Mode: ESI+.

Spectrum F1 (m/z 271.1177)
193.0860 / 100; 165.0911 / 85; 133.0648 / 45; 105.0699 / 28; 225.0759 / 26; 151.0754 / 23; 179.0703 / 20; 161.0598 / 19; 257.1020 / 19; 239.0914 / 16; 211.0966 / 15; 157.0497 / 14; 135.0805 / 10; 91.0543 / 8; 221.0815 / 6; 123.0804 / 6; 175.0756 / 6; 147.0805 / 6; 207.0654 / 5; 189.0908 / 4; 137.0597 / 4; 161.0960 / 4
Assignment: The ion is C13H19O6+. RT = 5.5 min.
Annotated peaks: 257.1020: C12H17O6+; 239.0914: C12H15O5+; 225.0759: C11H13O5+; 221.0815: C12H13O4+; 211.0966: C11H15O4+; 207.0654: C11H11O4+; 193.0860: C11H13O3+; 189.0908: C12H13O2+; 179.0703: C10H11O3+; 175.0756: C11H11O2+; 165.0911: C10H13O2+; 161.0960: C11H13O+; 161.0598: C10H9O2+; 157.0497: C7H9O4+; 151.0754: C9H11O2+; 147.0805: C10H11O+; 137.0597: C8H9O2+; 135.0805: C9H11O+; 133.0648: C9H9O+; 123.0804: C8H11O+; 105.0699: C8H9+; 91.0543: C7H7+

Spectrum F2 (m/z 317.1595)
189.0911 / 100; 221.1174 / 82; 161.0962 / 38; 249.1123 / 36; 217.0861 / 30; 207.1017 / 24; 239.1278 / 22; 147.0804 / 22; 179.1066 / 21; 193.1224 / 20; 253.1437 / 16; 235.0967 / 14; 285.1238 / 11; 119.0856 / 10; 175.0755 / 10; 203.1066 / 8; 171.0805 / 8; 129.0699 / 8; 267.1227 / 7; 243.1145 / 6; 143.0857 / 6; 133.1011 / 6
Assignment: C15H25O7+; most likely C15H24O7 as [M+H]+. No structure assigned. RT = 5.5 min.
Annotated peaks: 267.1227: C14H19O5+; 253.1437: C14H21O4+; 249.1123: C14H17O4+; 239.1278: C13H19O4+; 235.0967: C13H15O4+; 221.1174: C13H17O3+; 217.0861: C13H13O3+; 207.1017: C12H15O3+; 203.1066: C13H15O2+; 193.1224: C12H17O2+; 189.0911: C12H13O2+; 179.1066: C11H15O2+; 171.0805: C12H11O+; 161.0962: C11H13O+; 147.0804: C10H11O+; 143.0857: C11H11+; 133.1011: C10H13+; 129.0699: C10H9+; 119.0856: C9H11+

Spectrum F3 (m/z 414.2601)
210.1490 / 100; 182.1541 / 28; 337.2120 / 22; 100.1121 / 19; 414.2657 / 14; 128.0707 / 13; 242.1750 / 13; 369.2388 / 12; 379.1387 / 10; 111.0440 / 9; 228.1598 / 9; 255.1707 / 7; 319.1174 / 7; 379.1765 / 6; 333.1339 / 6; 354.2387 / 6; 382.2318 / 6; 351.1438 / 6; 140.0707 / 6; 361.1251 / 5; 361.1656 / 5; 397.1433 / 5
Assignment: C20H36N3O6+; most likely C20H35N3O6 as [M+H]+. No structure assigned. RT = 5.5 min.
Annotated peaks: 369.2388: C19H33N2O5+; 354.2387: C18H32N3O4+; 337.2120: C18H29N2O4+; 255.1707: C13H23N2O3+; 242.1750: C13H24NO3+; 228.1598: C12H22NO3+; 210.1490: C12H20NO2+; 182.1541: C11H20NO+; 140.0707: C7H10NO2+; 128.0707: C6H10NO2+; 111.0440: C6H7O2+; 100.1121: C6H14N+

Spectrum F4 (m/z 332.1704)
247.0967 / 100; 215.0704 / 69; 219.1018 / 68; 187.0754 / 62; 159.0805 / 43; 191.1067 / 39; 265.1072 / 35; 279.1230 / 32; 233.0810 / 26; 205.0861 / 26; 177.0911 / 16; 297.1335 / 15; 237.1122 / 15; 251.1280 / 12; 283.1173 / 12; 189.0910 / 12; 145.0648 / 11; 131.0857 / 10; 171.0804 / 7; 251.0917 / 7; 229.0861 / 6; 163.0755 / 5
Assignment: C15H26NO7+; most likely C15H22O7 as [M+NH4]+. No structure assigned. RT = 5.5 min.
Annotated peaks: 297.1335: C15H21O6+; 283.1173: C14H19O6+; 279.1230: C15H19O5+; 265.1072: C14H17O5+; 251.1280: C14H19O4+; 251.0917: C13H15O5+; 247.0967: C14H15O4+; 237.1122: C13H17O4+; 233.0810: C13H13O4+; 229.0861: C14H13O3+; 219.1018: C13H15O3+; 215.0704: C13H11O3+; 205.0861: C12H13O3+; 191.1067: C12H15O2+; 189.0910: C12H13O2+; 187.0754: C12H11O2+; 177.0911: C11H13O2+; 171.0804: C12H11O+; 163.0755: C10H11O2+; 159.0805: C11H11O+; 145.0648: C10H9O+; 131.0857: C10H11+

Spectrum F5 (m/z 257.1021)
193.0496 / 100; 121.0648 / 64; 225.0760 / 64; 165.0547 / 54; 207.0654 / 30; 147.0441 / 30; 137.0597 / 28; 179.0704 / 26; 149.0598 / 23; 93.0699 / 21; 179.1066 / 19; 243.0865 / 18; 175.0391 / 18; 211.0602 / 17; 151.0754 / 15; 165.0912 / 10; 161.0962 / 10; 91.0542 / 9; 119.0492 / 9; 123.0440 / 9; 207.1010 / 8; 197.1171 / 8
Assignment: C12H17O6+; most likely C12H16O6 as [M+H]+. No structure assigned. RT = 5.5 min.
Annotated peaks: 243.0865: C11H15O6+; 225.0760: C11H13O5+; 211.0602: C10H11O5+; 207.0654: C11H11O4+; 193.0496: C10H9O4+; 179.1066: C11H15O2+; 179.0704: C10H11O3+; 175.0391: C10H7O3+; 165.0912: C10H13O2+; 165.0547: C9H9O3+; 161.0962: C11H13O+; 151.0754: C9H11O2+; 149.0598: C9H9O2+; 147.0441: C9H7O2+; 137.0597: C8H9O2+; 123.0440: C7H7O2+; 121.0648: C8H9O+; 119.0492: C8H7O+; 93.0699: C7H9+; 91.0542: C7H7+

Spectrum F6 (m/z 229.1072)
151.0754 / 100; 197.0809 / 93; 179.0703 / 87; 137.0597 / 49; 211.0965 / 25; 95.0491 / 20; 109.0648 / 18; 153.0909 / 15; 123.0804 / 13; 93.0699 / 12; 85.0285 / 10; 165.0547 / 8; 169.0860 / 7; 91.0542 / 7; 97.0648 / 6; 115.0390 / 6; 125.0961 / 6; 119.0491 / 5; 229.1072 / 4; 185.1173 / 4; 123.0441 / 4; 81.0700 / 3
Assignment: C11H17O5+; most likely C11H16O5 as [M+H]+. No structure assigned. RT = 5.5 min.
Annotated peaks: 229.1072: C11H17O5+ precursor; 211.0965: C11H15O4+; 197.0809: C10H13O4+; 179.0703: C10H11O3+; 169.0860: C9H13O3+; 165.0547: C9H9O3+; 153.0909: C9H13O2+; 151.0754: C9H11O2+; 137.0597: C8H9O2+; 125.0961: C8H13O+; 123.0804: C8H11O+; 119.0491: C8H7O+; 115.0390: C5H7O3+; 109.0648: C7H9O+; 97.0648: C6H9O+; 95.0491: C6H7O+; 93.0699: C7H9+; 91.0542: C7H7+; 85.0285: C4H5O2+

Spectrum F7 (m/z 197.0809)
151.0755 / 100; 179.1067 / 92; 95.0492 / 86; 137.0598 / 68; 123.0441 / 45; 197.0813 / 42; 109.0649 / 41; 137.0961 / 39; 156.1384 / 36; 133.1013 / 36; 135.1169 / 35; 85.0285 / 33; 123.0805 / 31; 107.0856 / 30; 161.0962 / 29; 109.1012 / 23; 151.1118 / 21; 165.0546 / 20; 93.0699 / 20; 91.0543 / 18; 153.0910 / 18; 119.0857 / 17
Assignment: The ion is C10H13O4+. Co-elutes with F6, which gives this ion as a fragment: possibly formed in the source. RT = 5.5 min.
Annotated peaks: 197.0813: C10H13O4+ precursor; 165.0546: C9H9O3+; 153.0910: C9H13O2+; 151.0755: C9H11O2+; 137.0598: C8H9O2+; 123.0805: C8H11O+; 123.0441: C7H7O2+; 119.0857: C9H11+; 109.1012: C8H13+; 109.0649: C7H9O+; 107.0856: C8H11+; 95.0492: C6H7O+; 93.0699: C7H9+; 91.0543: C7H7+; 85.0285: C4H5O2+

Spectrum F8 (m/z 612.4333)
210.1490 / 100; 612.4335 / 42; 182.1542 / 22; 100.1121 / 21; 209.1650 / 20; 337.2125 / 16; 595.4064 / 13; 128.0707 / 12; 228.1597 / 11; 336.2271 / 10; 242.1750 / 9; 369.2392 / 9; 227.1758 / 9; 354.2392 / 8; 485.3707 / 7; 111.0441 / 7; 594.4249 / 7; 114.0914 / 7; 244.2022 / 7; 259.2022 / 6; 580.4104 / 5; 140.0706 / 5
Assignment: C31H58N5O7+; most likely C31H57N5O7 as [M+H]+. No structure assigned. Likely class: Fatty Acyls. RT = 5.6 min.
Annotated peaks: 612.4335: C31H58N5O7+ precursor; 595.4064: C31H55N4O7+; 485.3707: C25H49N4O5+; 369.2392: C19H33N2O5+; 354.2392: C18H32N3O4+; 337.2125: C18H29N2O4+; 259.2022: C13H27N2O3+; 244.2022: C12H26N3O2+; 242.1750: C13H24NO3+; 228.1597: C12H22NO3+; 227.1758: C12H23N2O2+; 210.1490: C12H20NO2+; 209.1650: C12H21N2O+; 182.1542: C11H20NO+; 140.0706: C7H10NO2+; 128.0707: C6H10NO2+; 114.0914: C6H12NO+; 111.0441: C6H7O2+; 100.1121: C6H14N+

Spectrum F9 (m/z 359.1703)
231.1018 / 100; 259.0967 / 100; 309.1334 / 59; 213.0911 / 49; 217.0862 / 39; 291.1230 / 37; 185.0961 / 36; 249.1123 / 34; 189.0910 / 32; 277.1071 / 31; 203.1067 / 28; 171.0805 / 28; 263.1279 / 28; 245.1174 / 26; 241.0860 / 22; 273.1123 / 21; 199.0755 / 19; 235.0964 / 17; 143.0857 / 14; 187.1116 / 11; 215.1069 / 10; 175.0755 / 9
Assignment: C17H27O8+; most likely C17H26O8 as [M+H]+. No structure assigned. RT = 5.6 min.
Annotated peaks: 309.1334: C16H21O6+; 291.1230: C16H19O5+; 277.1071: C15H17O5+; 273.1123: C16H17O4+; 263.1279: C15H19O4+; 259.0967: C15H15O4+; 249.1123: C14H17O4+; 245.1174: C15H17O3+; 241.0860: C15H13O3+; 231.1018: C14H15O3+; 215.1069: C14H15O2+; 213.0911: C14H13O2+; 189.0910: C12H13O2+; 187.1116: C13H15O+; 185.0961: C13H13O+; 175.0755: C11H11O2+; 171.0805: C12H11O+; 143.0857: C11H11+

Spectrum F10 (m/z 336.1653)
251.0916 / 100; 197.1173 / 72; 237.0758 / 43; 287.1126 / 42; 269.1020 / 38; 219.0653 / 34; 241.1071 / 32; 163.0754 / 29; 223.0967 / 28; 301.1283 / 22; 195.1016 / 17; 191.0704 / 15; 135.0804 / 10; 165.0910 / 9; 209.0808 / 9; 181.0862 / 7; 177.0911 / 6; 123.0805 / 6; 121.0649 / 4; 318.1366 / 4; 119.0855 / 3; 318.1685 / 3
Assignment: C14H26NO8+; most likely C14H22O8 as [M+NH4]+. No structure assigned. RT = 5.6 min.
Annotated peaks: 301.1283: C14H21O7+; 287.1126: C13H19O7+; 269.1020: C13H17O6+; 251.0916: C13H15O5+; 241.1071: C12H17O5+; 237.0758: C12H13O5+; 223.0967: C12H15O4+; 219.0653: C12H11O4+; 209.0808: C11H13O4+; 197.1173: C11H17O3+; 195.1016: C11H15O3+; 191.0704: C11H11O3+; 181.0862: C10H13O3+; 177.0911: C11H13O2+; 165.0910: C10H13O2+; 163.0754: C10H11O2+; 135.0804: C9H11O+; 123.0805: C8H11O+; 121.0649: C8H9O+

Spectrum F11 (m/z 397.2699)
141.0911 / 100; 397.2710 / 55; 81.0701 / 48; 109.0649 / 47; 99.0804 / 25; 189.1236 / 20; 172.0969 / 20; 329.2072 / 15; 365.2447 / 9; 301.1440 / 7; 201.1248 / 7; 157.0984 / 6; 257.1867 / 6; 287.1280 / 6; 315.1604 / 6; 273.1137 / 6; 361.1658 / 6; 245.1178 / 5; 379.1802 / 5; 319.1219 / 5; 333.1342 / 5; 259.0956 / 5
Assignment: C21H37N2O5+; most likely C21H36N2O5 as [M+H]+. No structure assigned. RT = 5.6 min.
Annotated peaks: 397.2710: C21H37N2O5+ precursor; 365.2447: C20H33N2O4+; 329.2072: C16H29N2O5+; 257.1867: C13H25N2O3+; 189.1236: C8H17N2O3+; 172.0969: C8H14NO3+; 141.0911: C8H13O2+; 109.0649: C7H9O+; 99.0804: C6H11O+; 81.0701: C6H9+

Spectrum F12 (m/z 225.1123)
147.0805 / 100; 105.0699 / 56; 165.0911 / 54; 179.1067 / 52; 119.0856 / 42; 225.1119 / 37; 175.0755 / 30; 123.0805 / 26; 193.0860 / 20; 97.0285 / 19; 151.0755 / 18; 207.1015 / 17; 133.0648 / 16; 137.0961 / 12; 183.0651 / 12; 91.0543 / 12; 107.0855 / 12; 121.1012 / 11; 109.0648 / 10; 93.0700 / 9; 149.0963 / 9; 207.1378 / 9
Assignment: The ion is C12H17O4+. RT = 5.7 min.
Annotated peaks: 225.1119: C12H17O4+ precursor; 207.1015: C12H15O3+; 193.0860: C11H13O3+; 183.0651: C9H11O4+; 179.1067: C11H15O2+; 175.0755: C11H11O2+; 165.0911: C10H13O2+; 151.0755: C9H11O2+; 149.0963: C10H13O+; 147.0805: C10H11O+; 137.0961: C9H13O+; 133.0648: C9H9O+; 123.0805: C8H11O+; 121.1012: C9H13+; 119.0856: C9H11+; 109.0648: C7H9O+; 107.0855: C8H11+; 105.0699: C8H9+; 97.0285: C5H5O2+; 93.0700: C7H9+; 91.0543: C7H7+

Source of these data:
Source given for the study: environmental samples
Mass spectrometer: Q Exactive
Study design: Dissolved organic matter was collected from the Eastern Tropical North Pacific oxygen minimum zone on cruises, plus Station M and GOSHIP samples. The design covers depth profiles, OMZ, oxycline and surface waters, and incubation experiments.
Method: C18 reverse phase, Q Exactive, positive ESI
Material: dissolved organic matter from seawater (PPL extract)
Extract: solid phase extraction (PPL), methanol
Dataset: Lab ETNP 2017 and 2018
